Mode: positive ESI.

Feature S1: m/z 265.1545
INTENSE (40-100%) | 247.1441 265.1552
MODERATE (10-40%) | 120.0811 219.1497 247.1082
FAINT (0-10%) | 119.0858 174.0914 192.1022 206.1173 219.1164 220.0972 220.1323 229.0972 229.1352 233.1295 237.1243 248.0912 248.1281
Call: Likely formula C14H20N2O3 ([M+H]+, ion C14H21N2O3+). Likely class: Carboxylic acids and derivatives. Confidence 0.96. Elutes at 176 s.
Peaks: 265.1552 precursor; 248.1281 C14H18NO3+ (loss of NH3); 247.1441 C14H19N2O2+ (loss of H2O); 237.1243 C12H17N2O3+ (loss of C2H4); 233.1295 C13H17N2O2+ (loss of CH4O); 229.1352 C14H17N2O+ (loss of 2 H2O); 220.0972 C12H14NO3+ (loss of C2H7N); 219.1497 C13H19N2O+ (loss of CH2O2); 206.1173 C12H16NO2+ (loss of C2H5NO); 192.1022 C11H14NO2+ (loss of C3H7NO); 174.0914 C11H12NO+ (loss of C3H9NO2); 120.0811 C8H10N+ (loss of C6H11NO3); 119.0858 C9H11+ (loss of C5H10N2O3)

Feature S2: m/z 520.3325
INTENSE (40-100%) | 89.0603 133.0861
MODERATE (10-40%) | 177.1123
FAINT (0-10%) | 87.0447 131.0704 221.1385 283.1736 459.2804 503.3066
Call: Putatively undecaethylene glycol (C22H46O12, [M+NH4]+): OCCOCCOCCOCCOCCOCCOCCOCCOCCOCCOCCO. Belongs to Organic oxygen compounds > Organooxygen compounds. Elutes at 233 s.
Peaks: 503.3066 C22H47O12+ (loss of NH3); 221.1385 C10H21O5+ (piece *CCOCCOCCOCCOCCO); 177.1123 C8H17O4+ (piece *CCOCCOCCOCCO); 131.0704 C6H11O3+; 89.0603 C4H9O2+ (piece *CCOCCO); 87.0447 C4H7O2+

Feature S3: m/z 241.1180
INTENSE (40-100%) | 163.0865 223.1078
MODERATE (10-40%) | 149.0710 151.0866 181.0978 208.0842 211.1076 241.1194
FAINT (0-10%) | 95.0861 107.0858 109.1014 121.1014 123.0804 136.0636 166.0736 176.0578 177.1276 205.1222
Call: Likely formula C11H16N2O4 ([M+H]+, ion C11H17N2O4+). Confidence 0.99. Elutes at 30 s.
Peaks: 241.1194 precursor; 223.1078 C11H15N2O3+ (loss of H2O); 211.1076 C10H15N2O3+ (loss of CH2O); 208.0842 C10H12N2O3+•; 181.0978 C9H13N2O2+ (loss of C2H4O2); 163.0865 C9H11N2O+ (loss of C2H6O3); 151.0866 C8H11N2O+ (loss of C3H6O3); 149.0710 C8H9N2O+ (loss of C3H8O3)

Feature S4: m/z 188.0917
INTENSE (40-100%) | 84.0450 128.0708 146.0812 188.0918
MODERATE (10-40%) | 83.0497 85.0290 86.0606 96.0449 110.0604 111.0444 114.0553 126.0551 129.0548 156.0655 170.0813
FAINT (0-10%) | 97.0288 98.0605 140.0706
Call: Ion formula C8H14NO4+; adduct and structure open. Likely class: Organooxygen compounds. Confidence 1.00. Elutes at 70 s.
Peaks: 188.0918 precursor; 170.0813 C8H12NO3+ (loss of H2O); 156.0655 C7H10NO3+ (loss of CH4O); 146.0812 C6H12NO3+ (loss of C2H2O); 140.0706 C7H10NO2+ (loss of CH4O2); 129.0548 C6H9O3+ (loss of C2H5NO); 128.0708 C6H10NO2+ (loss of C2H4O2); 126.0551 C6H8NO2+ (loss of C2H6O2); 114.0553 C5H8NO2+ (loss of C3H6O2); 111.0444 C6H7O2+ (loss of C2H7NO2); 110.0604 C6H8NO+ (loss of C2H6O3); 98.0605 C5H8NO+ (loss of C3H6O3); 97.0288 C5H5O2+ (loss of C3H9NO2); 96.0449 C5H6NO+ (loss of C3H8O3); 86.0606 C4H8NO+ (loss of C4H6O3); 85.0290 C4H5O2+ (loss of C4H9NO2); 84.0450 C4H6NO+ (loss of C4H8O3); 83.0497 C5H7O+ (loss of C3H7NO3)

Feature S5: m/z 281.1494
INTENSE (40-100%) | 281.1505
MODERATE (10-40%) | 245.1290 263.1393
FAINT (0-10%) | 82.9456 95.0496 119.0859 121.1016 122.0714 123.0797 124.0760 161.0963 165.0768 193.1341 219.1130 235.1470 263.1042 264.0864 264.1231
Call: Ion formula C14H21N2O4+; adduct and structure open. Confidence 1.00. Elutes at 103 s.
Peaks: 281.1505 precursor; 264.1231 C14H18NO4+ (loss of NH3); 263.1393 C14H19N2O3+ (loss of H2O); 245.1290 C14H17N2O2+ (loss of 2 H2O); 219.1130 C12H15N2O2+ (loss of C2H6O2); 193.1341 C11H17N2O+ (loss of C3H4O3); 161.0963 C11H13O+ (loss of C3H8N2O3); 124.0760 C7H10NO+ (loss of C7H11NO3); 119.0859 C9H11+ (loss of C5H10N2O4); 95.0496 C6H7O+ (loss of C8H14N2O3)

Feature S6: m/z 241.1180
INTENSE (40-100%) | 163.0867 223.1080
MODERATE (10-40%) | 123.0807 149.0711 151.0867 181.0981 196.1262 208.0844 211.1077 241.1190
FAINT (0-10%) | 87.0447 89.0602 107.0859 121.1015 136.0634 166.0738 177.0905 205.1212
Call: Likely formula C11H16N2O4 ([M+H]+, ion C11H17N2O4+). Confidence 0.96. Elutes at 79 s.
Peaks: 241.1190 precursor; 223.1080 C11H15N2O3+ (loss of H2O); 211.1077 C10H15N2O3+ (loss of CH2O); 208.0844 C10H12N2O3+•; 181.0981 C9H13N2O2+ (loss of C2H4O2); 163.0867 C9H11N2O+ (loss of C2H6O3); 151.0867 C8H11N2O+ (loss of C3H6O3); 149.0711 C8H9N2O+ (loss of C3H8O3); 107.0859 C8H11+ (loss of C3H6N2O4); 89.0602 C4H9O2+ (loss of C7H8N2O2); 87.0447 C4H7O2+ (loss of C7H10N2O2)

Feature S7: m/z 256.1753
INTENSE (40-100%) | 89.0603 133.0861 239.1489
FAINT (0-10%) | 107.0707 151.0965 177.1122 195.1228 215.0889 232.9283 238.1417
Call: pentaethylene glycol, OCCOCCOCCOCCOCCO; C10H22O6, [M+NH4]+. No standard was run. Confidence 0.91. Elutes at 80 s.
Structure candidates for C10H22O6 [M+NH4]+, most likely first: pentaethylene glycol, OCCOCCOCCOCCOCCO: 91%; other: 9%
Peaks: 239.1489 C10H23O6+ (loss of NH3); 195.1228 C8H19O5+ (piece *OCCOCCOCCOCCO); 177.1122 C8H17O4+ (piece *CCOCCOCCOCCO); 151.0965 C6H15O4+ (piece *OCCOCCOCCO); 89.0603 C4H9O2+ (piece *CCOCCO)

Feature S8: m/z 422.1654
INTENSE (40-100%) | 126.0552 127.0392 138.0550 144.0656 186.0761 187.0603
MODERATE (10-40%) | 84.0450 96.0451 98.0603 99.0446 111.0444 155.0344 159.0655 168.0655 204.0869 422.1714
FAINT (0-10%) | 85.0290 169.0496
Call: Ion formula C17H28NO11+; adduct and structure open. Likely class: Organooxygen compounds. Confidence 1.00. Elutes at 118 s.
Peaks: 422.1714 precursor; 204.0869 C8H14NO5+; 187.0603 C8H11O5+; 186.0761 C8H12NO4+; 169.0496 C8H9O4+; 168.0655 C8H10NO3+; 159.0655 C7H11O4+; 155.0344 C7H7O4+; 144.0656 C6H10NO3+; 138.0550 C7H8NO2+; 127.0392 C6H7O3+; 126.0552 C6H8NO2+; 111.0444 C6H7O2+; 99.0446 C5H7O2+; 98.0603 C5H8NO+; 96.0451 C5H6NO+; 85.0290 C4H5O2+; 84.0450 C4H6NO+

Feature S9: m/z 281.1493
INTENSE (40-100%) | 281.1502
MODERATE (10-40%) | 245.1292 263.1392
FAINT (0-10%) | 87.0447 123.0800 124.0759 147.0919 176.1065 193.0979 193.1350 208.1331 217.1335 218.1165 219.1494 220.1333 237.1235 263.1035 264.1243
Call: Ion formula C14H21N2O4+; adduct and structure open. Confidence 1.00. Elutes at 148 s.
Peaks: 281.1502 precursor; 264.1243 C14H18NO4+ (loss of NH3); 263.1392 C14H19N2O3+ (loss of H2O); 245.1292 C14H17N2O2+ (loss of 2 H2O); 237.1235 C12H17N2O3+ (loss of C2H4O); 220.1333 C13H18NO2+ (loss of CH3NO2); 219.1494 C13H19N2O+ (loss of CH2O3); 217.1335 C13H17N2O+ (loss of CH2O2 + H2O); 208.1331 C12H18NO2+ (loss of C2H3NO2); 193.1350 C11H17N2O+ (loss of C3H4O3); 193.0979 C10H13N2O2+ (loss of C4H8O2); 147.0919 C9H11N2+ (loss of C5H10O4); 124.0759 C7H10NO+ (loss of C7H11NO3); 87.0447 C4H7O2+ (loss of C10H14N2O2)

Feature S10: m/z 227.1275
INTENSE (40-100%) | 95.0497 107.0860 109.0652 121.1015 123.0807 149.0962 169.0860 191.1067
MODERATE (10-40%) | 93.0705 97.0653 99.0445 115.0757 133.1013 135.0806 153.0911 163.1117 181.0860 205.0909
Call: Formula C12H18O4 ([M+H]+), rings plus double bonds: 4. No structure assigned. Elutes at 212 s.
Peaks: 191.1067 C12H15O2+ (loss of 2 H2O); 181.0860 C10H13O3+ (loss of C2H6O); 169.0860 C9H13O3+ (loss of C3H6O); 163.1117 C11H15O+ (loss of CH2O2 + H2O); 153.0911 C9H13O2+ (loss of C3H6O2); 149.0962 C10H13O+ (loss of C2H6O3); 115.0757 C6H11O2+ (loss of C6H8O2); 109.0652 C7H9O+ (loss of C5H10O3); 107.0860 C8H11+ (loss of C4H8O4); 99.0445 C5H7O2+ (loss of C7H12O2); 97.0653 C6H9O+ (loss of C6H10O3); 95.0497 C6H7O+ (loss of C6H12O3); 93.0705 C7H9+ (loss of C5H10O4)

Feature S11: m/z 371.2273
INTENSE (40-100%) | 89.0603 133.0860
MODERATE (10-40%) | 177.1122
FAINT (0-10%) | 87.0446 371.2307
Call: Octaethylene glycol, OCCOCCOCCOCCOCCOCCOCCOCCO; C16H34O9, [M+H]+. No standard was run. Likely class: Organooxygen compounds. Confidence 0.92. Elutes at 196 s.
Structure candidates for C16H34O9 [M+H]+, most likely first: Octaethylene glycol, OCCOCCOCCOCCOCCOCCOCCOCCO: 92%; other: 8%
Peaks: 371.2307 precursor; 177.1122 C8H17O4+ (piece *CCOCCOCCOCCO); 89.0603 C4H9O2+ (piece *CCOCCO); 87.0446 C4H7O2+

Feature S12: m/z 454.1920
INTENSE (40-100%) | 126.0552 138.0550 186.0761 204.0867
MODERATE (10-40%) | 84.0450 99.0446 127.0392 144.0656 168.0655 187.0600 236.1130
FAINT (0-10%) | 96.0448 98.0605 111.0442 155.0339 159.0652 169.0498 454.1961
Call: Likely formula C18H31NO12 ([M+H]+, ion C18H32NO12+). Likely class: Organooxygen compounds. Confidence 0.99. Elutes at 166 s.
Peaks: 454.1961 precursor; 236.1130 C9H18NO6+; 204.0867 C8H14NO5+; 187.0600 C8H11O5+; 186.0761 C8H12NO4+; 169.0498 C8H9O4+; 168.0655 C8H10NO3+; 159.0652 C7H11O4+; 155.0339 C7H7O4+; 144.0656 C6H10NO3+; 138.0550 C7H8NO2+; 127.0392 C6H7O3+; 126.0552 C6H8NO2+; 111.0442 C6H7O2+; 99.0446 C5H7O2+; 98.0605 C5H8NO+; 96.0448 C5H6NO+; 84.0450 C4H6NO+

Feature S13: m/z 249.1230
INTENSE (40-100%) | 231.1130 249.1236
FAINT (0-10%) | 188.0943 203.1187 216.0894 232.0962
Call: Likely formula C13H16N2O3 ([M+H]+, ion C13H17N2O3+). Confidence 0.90. Elutes at 171 s.
Structure candidates for C13H16N2O3 [M+H]+, most likely first: Cc1c(N)c(O)c2c(C)c3n(c2c1O)CCC3O: 5%; Cc1c(CO)c2c(n1C)C(=O)C=C(N(C)C)C2=O: 5%; CC1=C(N2CC2)C(=O)C(CCO)=C(N2CC2)C1=O: 3%; other: 87%
Peaks: 249.1236 precursor; 231.1130 C13H15N2O2+ (loss of H2O); 203.1187 C12H15N2O+ (loss of CH2O2)

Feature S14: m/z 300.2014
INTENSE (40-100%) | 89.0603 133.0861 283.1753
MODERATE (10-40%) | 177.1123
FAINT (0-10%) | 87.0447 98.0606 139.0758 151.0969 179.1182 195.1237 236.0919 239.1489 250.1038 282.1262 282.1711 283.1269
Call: Hexaethylene glycol, OCCOCCOCCOCCOCCOCCO; C12H26O7, [M+NH4]+. No standard was run. Likely class: Organooxygen compounds. Confidence 0.93. Elutes at 84 s.
Structure candidates for C12H26O7 [M+NH4]+, most likely first: Hexaethylene glycol, OCCOCCOCCOCCOCCOCCO: 93%; other: 7%
Peaks: 283.1753 C12H27O7+ (loss of NH3); 239.1489 C10H23O6+ (piece *OCCOCCOCCOCCOCCO); 195.1237 C8H19O5+ (piece *OCCOCCOCCOCCO); 89.0603 C4H9O2+ (piece *CCOCCO); 87.0447 C4H7O2+

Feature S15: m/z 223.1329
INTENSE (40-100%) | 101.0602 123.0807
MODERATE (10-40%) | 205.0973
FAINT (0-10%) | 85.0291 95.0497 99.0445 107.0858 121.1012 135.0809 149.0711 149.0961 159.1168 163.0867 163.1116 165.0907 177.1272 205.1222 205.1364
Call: Likely formula C13H18O3 ([M+H]+, ion C13H19O3+). Confidence 0.92. Elutes at 70 s.
Peaks: 205.1222 C13H17O2+ (loss of H2O); 177.1272 C12H17O+ (loss of CH2O2); 165.0907 C10H13O2+ (loss of C3H6O); 163.1116 C11H15O+ (loss of C2H4O2); 159.1168 C12H15+ (loss of CH2O2 + H2O); 149.0961 C10H13O+ (loss of C3H6O2); 107.0858 C8H11+ (loss of C5H8O3); 101.0602 C5H9O2+ (loss of C8H10O); 99.0445 C5H7O2+ (loss of C8H12O); 95.0497 C6H7O+ (loss of C7H12O2); 85.0291 C4H5O2+ (loss of C9H14O)

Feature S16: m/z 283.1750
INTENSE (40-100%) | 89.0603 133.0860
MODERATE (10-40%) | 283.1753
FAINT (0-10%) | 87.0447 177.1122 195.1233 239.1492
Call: Putatively Hexaethylene glycol (C12H26O7, [M+H]+): C(COCCO)OCCOCCOCCOCCO. Belongs to Organooxygen compounds. Elutes at 139 s.
Peaks: 283.1753 precursor; 239.1492 C10H23O6+ (loss of C2H4O); 195.1233 C8H19O5+ (piece *OCCOCCOCCOCCO); 177.1122 C8H17O4+ (piece *CCOCCOCCOCCO); 89.0603 C4H9O2+ (piece *CCOCCO); 87.0447 C4H7O2+ (loss of C8H20O5)

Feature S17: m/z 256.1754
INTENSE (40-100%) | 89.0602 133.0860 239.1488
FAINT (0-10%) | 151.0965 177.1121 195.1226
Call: pentaethylene glycol, OCCOCCOCCOCCOCCO; C10H22O6, [M+NH4]+. No standard was run. Likely class: Organooxygen compounds. Confidence 0.91. Elutes at 104 s.
Structure candidates for C10H22O6 [M+NH4]+, most likely first: pentaethylene glycol, OCCOCCOCCOCCOCCO: 91%; other: 9%
Peaks: 239.1488 C10H23O6+ (loss of NH3); 195.1226 C8H19O5+ (piece *OCCOCCOCCOCCO); 177.1121 C8H17O4+ (piece *CCOCCOCCOCCO); 151.0965 C6H15O4+ (piece *OCCOCCOCCO); 89.0602 C4H9O2+ (piece *CCOCCO)

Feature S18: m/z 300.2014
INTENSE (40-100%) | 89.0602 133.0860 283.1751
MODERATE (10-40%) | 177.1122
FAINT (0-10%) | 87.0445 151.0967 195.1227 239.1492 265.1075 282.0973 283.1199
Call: Hexaethylene glycol, OCCOCCOCCOCCOCCOCCO; C12H26O7, [M+NH4]+. No standard was run. Likely class: Organooxygen compounds. Confidence 0.95. Elutes at 182 s.
Structure candidates for C12H26O7 [M+NH4]+, most likely first: Hexaethylene glycol, OCCOCCOCCOCCOCCOCCO: 95%; other: 5%
Peaks: 239.1492 C10H23O6+ (piece *OCCOCCOCCOCCOCCO); 89.0602 C4H9O2+ (piece *CCOCCO)

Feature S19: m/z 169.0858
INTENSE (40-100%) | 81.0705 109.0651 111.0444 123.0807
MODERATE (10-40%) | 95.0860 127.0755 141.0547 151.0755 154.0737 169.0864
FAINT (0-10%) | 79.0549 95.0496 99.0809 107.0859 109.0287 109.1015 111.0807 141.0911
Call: Ion formula C9H13O3+; adduct and structure open. Confidence 1.00. Elutes at 201 s.
Peaks: 169.0864 precursor; 151.0755 C9H11O2+ (loss of H2O); 141.0911 C8H13O2+ (loss of CO); 141.0547 C7H9O3+ (loss of C2H4); 127.0755 C7H11O2+ (loss of C2H2O); 111.0807 C7H11O+ (loss of C2H2O2); 111.0444 C6H7O2+ (loss of C3H6O); 109.0651 C7H9O+ (loss of C2H4O2); 109.0287 C6H5O2+ (loss of C3H8O); 107.0859 C8H11+ (loss of CH2O3); 99.0809 C6H11O+ (loss of C3H2O2); 95.0860 C7H11+ (loss of C2H2O3); 95.0496 C6H7O+ (loss of C3H6O2); 81.0705 C6H9+ (loss of C3H4O3); 79.0549 C6H7+ (loss of C3H6O3)

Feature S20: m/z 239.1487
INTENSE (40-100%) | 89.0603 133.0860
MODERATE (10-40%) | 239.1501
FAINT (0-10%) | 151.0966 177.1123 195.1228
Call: Ion formula C10H23O6+; adduct and structure open. Likely class: Organooxygen compounds. May be an in-source fragment. Confidence 1.00. Elutes at 108 s.
Peaks: 239.1501 precursor; 177.1123 C8H17O4+ (loss of C2H6O2); 89.0603 C4H9O2+ (loss of C6H14O4)

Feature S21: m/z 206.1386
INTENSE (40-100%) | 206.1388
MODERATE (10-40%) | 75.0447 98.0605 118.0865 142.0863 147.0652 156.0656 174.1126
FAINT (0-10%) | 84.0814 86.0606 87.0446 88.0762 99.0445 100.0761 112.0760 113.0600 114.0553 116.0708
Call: Ion formula C9H20NO4+; adduct and structure open. Confidence 0.94. Elutes at 56 s.
Peaks: 206.1388 precursor; 174.1126 C8H16NO3+ (loss of CH4O); 147.0652 C6H11O4+ (loss of C3H9N); 142.0863 C7H12NO2+ (loss of C2H8O2); 118.0865 C5H12NO2+ (loss of C4H8O2); 116.0708 C5H10NO2+ (loss of C4H10O2); 113.0600 C6H9O2+ (loss of C3H11NO2); 112.0760 C6H10NO+ (loss of C3H10O3); 100.0761 C5H10NO+ (loss of C4H10O3); 99.0445 C5H7O2+ (loss of C4H13NO2); 98.0605 C5H8NO+ (loss of C4H12O3); 88.0762 C4H10NO+ (loss of C5H10O3); 87.0446 C4H7O2+ (loss of C5H13NO2); 86.0606 C4H8NO+ (loss of C5H12O3); 84.0814 C5H10N+ (loss of C4H10O4); 75.0447 C3H7O2+ (loss of C6H13NO2)

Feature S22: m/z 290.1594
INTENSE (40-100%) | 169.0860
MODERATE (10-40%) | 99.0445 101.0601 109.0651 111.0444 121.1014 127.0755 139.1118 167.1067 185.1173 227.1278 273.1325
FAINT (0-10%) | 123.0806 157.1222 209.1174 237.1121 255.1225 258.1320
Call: Likely formula C13H20O6 ([M+NH4]+, ion C13H24NO6+). Confidence 0.91. Elutes at 222 s.
Structure candidates for C13H20O6 [M+NH4]+, most likely first: 6,8-dioxotridecanedioic acid, O=C(O)CCCCC(=O)CC(=O)CCCCC(=O)O: 5%; CCC1CC(=O)OC(C)CC(=O)OC(C)CC(=O)O1: 3%; CC(C)(CC(=O)CC(=O)CC(C)(C)C(=O)O)C(=O)O (in silico): 3%; other: 89%
Peaks: 237.1121 C13H17O4+ (loss of 2 H2O + NH3); 227.1278 C12H19O4+ (loss of CH5NO2); 209.1174 C12H17O3+ (loss of CH7NO3); 185.1173 C10H17O3+ (loss of C3H7NO3); 169.0860 C9H13O3+ (loss of C4H11NO3); 167.1067 C10H15O2+ (loss of C3H9NO4); 157.1222 C9H17O2+ (loss of C4H7NO4); 139.1118 C9H15O+ (loss of C4H9NO5); 127.0755 C7H11O2+ (loss of C6H13NO4); 111.0444 C6H7O2+ (loss of C7H17NO4); 109.0651 C7H9O+ (loss of C6H15NO5); 101.0601 C5H9O2+ (loss of C8H15NO4); 99.0445 C5H7O2+ (loss of C8H17NO4)

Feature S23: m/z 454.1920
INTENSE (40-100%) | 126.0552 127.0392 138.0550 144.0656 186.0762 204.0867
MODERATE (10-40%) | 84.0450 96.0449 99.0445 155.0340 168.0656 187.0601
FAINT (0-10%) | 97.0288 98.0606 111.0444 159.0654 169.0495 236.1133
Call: Ion formula C18H32NO12+; adduct and structure open. Likely class: Organooxygen compounds. Confidence 1.00. Elutes at 135 s.
Peaks: 236.1133 C9H18NO6+; 204.0867 C8H14NO5+; 187.0601 C8H11O5+; 186.0762 C8H12NO4+; 169.0495 C8H9O4+; 168.0656 C8H10NO3+; 159.0654 C7H11O4+; 155.0340 C7H7O4+; 144.0656 C6H10NO3+; 138.0550 C7H8NO2+; 127.0392 C6H7O3+; 126.0552 C6H8NO2+; 111.0444 C6H7O2+; 99.0445 C5H7O2+; 98.0606 C5H8NO+; 97.0288 C5H5O2+; 96.0449 C5H6NO+; 84.0450 C4H6NO+

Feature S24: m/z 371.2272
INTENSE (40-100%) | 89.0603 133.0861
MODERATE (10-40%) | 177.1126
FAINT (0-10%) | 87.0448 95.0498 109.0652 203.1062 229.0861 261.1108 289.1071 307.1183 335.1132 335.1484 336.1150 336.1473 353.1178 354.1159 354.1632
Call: Ion formula C16H35O9+; adduct and structure open. May be an in-source fragment. Confidence 1.00. Elutes at 225 s.
Peaks: 177.1126 C8H17O4+ (loss of C8H18O5); 89.0603 C4H9O2+; 87.0448 C4H7O2+

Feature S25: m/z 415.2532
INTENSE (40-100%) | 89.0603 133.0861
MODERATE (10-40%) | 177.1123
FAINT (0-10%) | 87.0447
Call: Level 3: C18H38O10 | [M+H]+ | Nonaethylene glycol or isomer | OCCOCCOCCOCCOCCOCCOCCOCCOCCO. Elutes at 208 s.
Peaks: 177.1123 C8H17O4+; 89.0603 C4H9O2+; 87.0447 C4H7O2+

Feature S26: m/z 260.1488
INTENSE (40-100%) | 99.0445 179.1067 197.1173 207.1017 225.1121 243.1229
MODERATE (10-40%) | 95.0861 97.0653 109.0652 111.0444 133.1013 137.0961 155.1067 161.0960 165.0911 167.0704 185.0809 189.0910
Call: Likely formula C12H18O5 ([M+NH4]+, ion C12H22NO5+). Confidence 0.99. Elutes at 228 s.
Peaks: 243.1229 C12H19O5+ (loss of NH3); 225.1121 C12H17O4+ (loss of H2O + NH3); 207.1017 C12H15O3+ (loss of 2 H2O + NH3); 197.1173 C11H17O3+ (loss of CH5NO2); 189.0910 C12H13O2+ (loss of H9NO3); 185.0809 C9H13O4+ (loss of C3H9NO); 179.1067 C11H15O2+ (loss of CH7NO3); 167.0704 C9H11O3+ (loss of C3H11NO2); 165.0911 C10H13O2+ (loss of C2H9NO3); 161.0960 C11H13O+ (loss of CH9NO4); 155.1067 C9H15O2+ (loss of C3H7NO3); 137.0961 C9H13O+ (loss of C3H9NO4); 111.0444 C6H7O2+ (loss of C6H15NO3); 109.0652 C7H9O+ (loss of C5H13NO4); 99.0445 C5H7O2+ (loss of C7H15NO3); 97.0653 C6H9O+ (loss of C6H13NO4); 95.0861 C7H11+ (loss of C5H11NO5)

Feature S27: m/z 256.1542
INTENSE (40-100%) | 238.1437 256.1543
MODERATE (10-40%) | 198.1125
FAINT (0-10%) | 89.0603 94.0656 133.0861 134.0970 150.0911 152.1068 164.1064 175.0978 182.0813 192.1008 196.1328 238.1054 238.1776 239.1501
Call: Ion formula C13H22NO4+; adduct and structure open. Confidence 0.99. Elutes at 174 s.
Peaks: 256.1543 precursor; 238.1437 C13H20NO3+ (loss of H2O); 198.1125 C10H16NO3+ (loss of C3H6O); 182.0813 C9H12NO3+ (loss of C4H10O); 94.0656 C6H8N+ (loss of C7H14O4); 89.0603 C4H9O2+ (loss of C9H13NO2)

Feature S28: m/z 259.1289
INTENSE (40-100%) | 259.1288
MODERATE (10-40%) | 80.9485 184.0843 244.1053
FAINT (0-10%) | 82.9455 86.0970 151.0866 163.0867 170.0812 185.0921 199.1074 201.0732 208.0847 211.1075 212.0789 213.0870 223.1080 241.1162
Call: Likely formula C11H18N2O5 ([M+H]+, ion C11H19N2O5+). Confidence 0.96. Elutes at 52 s.
Structure candidates for C11H18N2O5 [M+H]+, most likely first: aplysiapalythine C, CN=C1CC(O)(CO)CC(NCC(=O)O)=C1OC: 29%; COC1=C(NC=C(O)CO)CC(O)(CO)CC1=N (in silico): 6%; other: 65%
Peaks: 259.1288 precursor; 244.1053 C10H16N2O5+•; 223.1080 C11H15N2O3+ (loss of 2 H2O); 213.0870 C9H13N2O4+ (loss of C2H6O); 212.0789 C9H12N2O4+•; 211.1075 C10H15N2O3+ (loss of CH4O2); 185.0921 C8H13N2O3+ (loss of C3H6O2); 184.0843 C8H12N2O3+•; 170.0812 C8H12NO3+ (loss of C3H7NO2); 163.0867 C9H11N2O+ (loss of C2H8O4); 151.0866 C8H11N2O+ (loss of C3H8O4); 86.0970 C5H12N+ (loss of C6H7NO5)

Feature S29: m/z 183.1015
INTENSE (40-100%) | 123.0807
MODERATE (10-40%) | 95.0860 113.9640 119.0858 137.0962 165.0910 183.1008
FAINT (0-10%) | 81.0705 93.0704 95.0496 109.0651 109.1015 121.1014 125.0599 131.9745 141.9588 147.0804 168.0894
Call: Ion formula C10H15O3+; adduct and structure open. Confidence 1.00. Elutes at 211 s.
Peaks: 183.1008 precursor; 165.0910 C10H13O2+ (loss of H2O); 147.0804 C10H11O+ (loss of 2 H2O); 137.0962 C9H13O+ (loss of CH2O2); 125.0599 C7H9O2+ (loss of C3H6O); 119.0858 C9H11+ (loss of CH2O2 + H2O); 109.1015 C8H13+ (loss of C2H2O3); 109.0651 C7H9O+ (loss of C3H6O2); 95.0860 C7H11+ (loss of C3H4O3); 95.0496 C6H7O+ (loss of C4H8O2); 93.0704 C7H9+ (loss of C3H6O3); 81.0705 C6H9+ (loss of C4H6O3)

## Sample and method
Source given for the study: environmental samples
Acquired on: Q Exactive
Material: seawater dissolved organic matter
Extract: PPL solid-phase extraction
Project: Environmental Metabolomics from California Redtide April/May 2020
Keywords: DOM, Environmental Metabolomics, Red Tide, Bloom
